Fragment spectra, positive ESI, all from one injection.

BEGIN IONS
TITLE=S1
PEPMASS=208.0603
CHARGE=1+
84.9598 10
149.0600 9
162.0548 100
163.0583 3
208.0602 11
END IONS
Likely formula C10H9NO4 ([M+H]+, ion C10H10NO4+). Elutes at 111 s.
Annotated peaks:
  149.0600 C9H9O2+ loss of CHNO2
  162.0548 C9H8NO2+ loss of CH2O2
  208.0602 precursor

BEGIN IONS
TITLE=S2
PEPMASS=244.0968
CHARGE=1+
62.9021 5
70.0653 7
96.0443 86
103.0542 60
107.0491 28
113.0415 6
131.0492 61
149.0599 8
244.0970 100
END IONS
Composition C14H14NO3+; not identified further. Likely class: Phenylpropanoic acids. Elutes at 133 s.
Ranked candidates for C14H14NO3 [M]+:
  30% 2-(3-hydroxypyridin-1-ium-1-yl)-3-phenylpropanoate, O=C(O)C(Cc1ccccc1)[n+]1cccc(O)c1
  70% none of these
Annotated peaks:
  70.0653 C4H8N+
  96.0443 C5H6NO+
  103.0542 C8H7+
  107.0491 C7H7O+
  131.0492 C9H7O+
  149.0599 C9H9O2+ loss of C5H5NO
  244.0970 precursor

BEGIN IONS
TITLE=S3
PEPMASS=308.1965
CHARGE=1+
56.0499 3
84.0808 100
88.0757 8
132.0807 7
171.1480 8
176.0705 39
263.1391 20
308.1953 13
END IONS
Composition C16H26N3O3+; not identified further. Elutes at 127 s.
Annotated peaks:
  84.0808 C5H10N+
  88.0757 C4H10NO+
  132.0807 C9H10N+
  176.0705 C10H10NO2+
  263.1391 C14H19N2O3+ loss of C2H7N
  308.1953 precursor

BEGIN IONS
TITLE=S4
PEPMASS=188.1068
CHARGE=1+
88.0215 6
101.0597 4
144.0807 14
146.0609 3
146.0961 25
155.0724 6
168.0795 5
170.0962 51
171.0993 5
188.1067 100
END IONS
Composition C12H14NO+; not identified further. Elutes at 90 s.
Annotated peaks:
  144.0807 C10H10N+ loss of C2H4O
  146.0609 C9H8NO+ loss of C3H6
  146.0961 C10H12N+ loss of C2H2O
  155.0724 C11H9N+•
  170.0962 C12H12N+ loss of H2O
  188.1067 precursor

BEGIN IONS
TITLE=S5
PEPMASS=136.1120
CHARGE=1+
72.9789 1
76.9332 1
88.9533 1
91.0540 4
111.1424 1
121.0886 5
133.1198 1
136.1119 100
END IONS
Composition C9H14N+; not identified further. Elutes at 75 s.
Annotated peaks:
  91.0540 C7H7+ loss of C2H7N
  121.0886 C8H11N+•
  136.1119 precursor

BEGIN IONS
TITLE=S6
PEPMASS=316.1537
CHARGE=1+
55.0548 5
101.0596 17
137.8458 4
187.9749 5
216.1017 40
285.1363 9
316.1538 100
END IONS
Composition C18H22NO4+; not identified further. Elutes at 81 s.
Annotated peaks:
  55.0548 C4H7+
  101.0596 C5H9O2+
  216.1017 C13H14NO2+
  285.1363 C17H19NO3+•
  316.1538 precursor

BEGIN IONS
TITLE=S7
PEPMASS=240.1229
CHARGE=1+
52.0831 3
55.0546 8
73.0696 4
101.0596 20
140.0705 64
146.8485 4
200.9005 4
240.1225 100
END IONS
Composition C12H18NO4+; not identified further. Elutes at 75 s.
Ranked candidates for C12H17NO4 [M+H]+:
  17% CCc1c(O)c(=O)ccn1CCCCC(=O)O (in silico)
  83% none of these
Annotated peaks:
  55.0546 C4H7+
  101.0596 C5H9O2+
  140.0705 C7H10NO2+
  240.1225 precursor

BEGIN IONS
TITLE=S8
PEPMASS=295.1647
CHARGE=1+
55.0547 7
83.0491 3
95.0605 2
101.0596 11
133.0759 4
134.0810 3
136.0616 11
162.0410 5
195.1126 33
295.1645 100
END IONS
Composition C15H23N2O4+; not identified further. Elutes at 122 s.
Annotated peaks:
  55.0547 C4H7+
  83.0491 C5H7O+
  95.0605 C5H7N2+
  101.0596 C5H9O2+
  133.0759 C8H9N2+
  134.0810 C5H12NO3+
  195.1126 C10H15N2O2+
  295.1645 precursor

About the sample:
Organism or sample type: Rattus
MS platform: Q Exactive
Study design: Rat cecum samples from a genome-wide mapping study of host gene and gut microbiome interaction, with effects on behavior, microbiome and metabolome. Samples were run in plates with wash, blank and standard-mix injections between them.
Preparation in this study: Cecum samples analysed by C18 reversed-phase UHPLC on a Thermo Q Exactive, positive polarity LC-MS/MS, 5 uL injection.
Material: cecum
Method: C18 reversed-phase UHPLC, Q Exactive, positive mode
Study: SEED - Rat Cecum
